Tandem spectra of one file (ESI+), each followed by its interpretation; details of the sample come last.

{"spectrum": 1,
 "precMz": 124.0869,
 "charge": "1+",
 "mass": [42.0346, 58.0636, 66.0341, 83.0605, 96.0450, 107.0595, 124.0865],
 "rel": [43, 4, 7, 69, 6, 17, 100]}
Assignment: Composition C6H10N3+; not identified further. Retention time: 7122 s.
Assigned peaks: 42.0346 C2H4N+ loss of C4H6N2 | 66.0341 C4H4N+ loss of C2H6N2 | 83.0605 C4H7N2+ loss of C2H3N | 107.0595 C6H7N2+ loss of NH3 | 124.0865 precursor

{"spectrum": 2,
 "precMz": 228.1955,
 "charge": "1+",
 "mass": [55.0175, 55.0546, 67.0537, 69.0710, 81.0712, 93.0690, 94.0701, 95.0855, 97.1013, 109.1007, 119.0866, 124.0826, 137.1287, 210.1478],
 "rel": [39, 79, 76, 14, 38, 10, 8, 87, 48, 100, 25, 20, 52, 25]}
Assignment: Composition C13H26NO2+; not identified further. Retention time: 7138 s.
Assigned peaks: 55.0175 C3H3O+ loss of C10H23NO | 55.0546 C4H7+ loss of C9H19NO2 | 67.0537 C5H7+ loss of C8H19NO2 | 93.0690 C7H9+ loss of C6H17NO2 | 95.0855 C7H11+ loss of C6H15NO2 | 97.1013 C7H13+ loss of C6H13NO2 | 109.1007 C8H13+ loss of C5H13NO2

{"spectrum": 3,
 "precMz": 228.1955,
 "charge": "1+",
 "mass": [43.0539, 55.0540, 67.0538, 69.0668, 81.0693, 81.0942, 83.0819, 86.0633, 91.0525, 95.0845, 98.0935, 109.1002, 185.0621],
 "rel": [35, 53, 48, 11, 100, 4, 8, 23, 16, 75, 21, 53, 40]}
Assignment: Composition C13H26NO2+; not identified further. Retention time: 7139 s.
Assigned peaks: 43.0539 C3H7+ loss of C10H19NO2 | 55.0540 C4H7+ loss of C9H19NO2 | 67.0538 C5H7+ loss of C8H19NO2 | 81.0693 C6H9+ loss of C7H17NO2 | 95.0845 C7H11+ loss of C6H15NO2 | 109.1002 C8H13+ loss of C5H13NO2

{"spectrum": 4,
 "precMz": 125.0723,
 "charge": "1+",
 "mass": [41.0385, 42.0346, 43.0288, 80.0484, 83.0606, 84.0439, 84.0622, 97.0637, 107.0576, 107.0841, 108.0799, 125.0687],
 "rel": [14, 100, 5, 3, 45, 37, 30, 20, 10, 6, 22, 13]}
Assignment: Composition C6H9N2O+; not identified further. Retention time: 7131 s.
Assigned peaks: 41.0385 C3H5+ loss of C3H4N2O | 42.0346 C2H4N+ loss of C4H5NO | 83.0606 C4H7N2+ loss of C2H2O | 84.0439 C4H6NO+ loss of C2H3N

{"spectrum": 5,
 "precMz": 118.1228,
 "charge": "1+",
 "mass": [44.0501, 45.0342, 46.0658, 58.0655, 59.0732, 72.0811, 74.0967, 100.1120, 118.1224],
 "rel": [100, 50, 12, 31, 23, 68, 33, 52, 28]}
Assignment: [M+H]+ of N,N-Diethylethanolamine (C6H15NO); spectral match. CCN(CC)CCO. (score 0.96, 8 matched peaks). Retention time: 7146 s.
Assigned peaks: 44.0501 C2H6N+ loss of C4H10O | 45.0342 C2H5O+ loss of C4H11N | 46.0658 C2H8N+ loss of C4H8O | 58.0655 C3H8N+ loss of C3H8O | 72.0811 C4H10N+ loss of C2H6O | 74.0967 C4H12N+ loss of C2H4O | 100.1120 C6H14N+ loss of H2O | 118.1224 precursor

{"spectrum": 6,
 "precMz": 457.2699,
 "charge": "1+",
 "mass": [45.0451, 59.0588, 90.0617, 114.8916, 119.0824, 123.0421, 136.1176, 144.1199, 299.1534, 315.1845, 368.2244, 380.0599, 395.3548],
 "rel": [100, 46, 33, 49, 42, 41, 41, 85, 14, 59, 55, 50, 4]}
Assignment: Unknown. Retention time: 7144 s.

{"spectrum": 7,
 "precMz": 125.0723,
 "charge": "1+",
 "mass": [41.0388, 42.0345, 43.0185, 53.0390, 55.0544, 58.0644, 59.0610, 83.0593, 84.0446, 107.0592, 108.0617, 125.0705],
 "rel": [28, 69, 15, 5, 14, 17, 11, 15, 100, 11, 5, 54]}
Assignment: Composition C6H9N2O+; not identified further. Retention time: 7132 s.
Assigned peaks: 41.0388 C3H5+ loss of C3H4N2O | 42.0345 C2H4N+ loss of C4H5NO | 43.0185 C2H3O+ loss of C4H6N2 | 53.0390 C4H5+ loss of C2H4N2O | 55.0544 C4H7+ loss of C2H2N2O | 58.0644 C3H8N+ loss of C3HNO | 59.0610 C2H7N2+ loss of C4H2O | 83.0593 C4H7N2+ loss of C2H2O | 84.0446 C4H6NO+ loss of C2H3N | 107.0592 C6H7N2+ loss of H2O | 125.0705 precursor

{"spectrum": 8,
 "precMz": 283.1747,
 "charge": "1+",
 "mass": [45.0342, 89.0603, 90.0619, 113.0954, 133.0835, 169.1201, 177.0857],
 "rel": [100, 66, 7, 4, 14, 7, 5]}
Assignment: Hexaethylene glycol, OCCOCCOCCOCCOCCOCCO or a close isomer (C12H26O7, [M+H]+). Likely class: Organooxygen compounds. Retention time: 7127 s.
Assigned peaks: 45.0342 C2H5O+ | 89.0603 C4H9O2+ loss of C8H18O5 | 113.0954 C7H13O+ loss of C5H14O6
Structure candidates for C12H26O7 [M+H]+, most likely first: Hexaethylene glycol, OCCOCCOCCOCCOCCOCCO: 48% | not listed: 52%

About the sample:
Species: Homo sapiens
Instrument: 6545 Q-TOF LC/MS
Study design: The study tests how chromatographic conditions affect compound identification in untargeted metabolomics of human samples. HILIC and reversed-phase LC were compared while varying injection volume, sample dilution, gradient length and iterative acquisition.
Dose: 5 uL injection
Data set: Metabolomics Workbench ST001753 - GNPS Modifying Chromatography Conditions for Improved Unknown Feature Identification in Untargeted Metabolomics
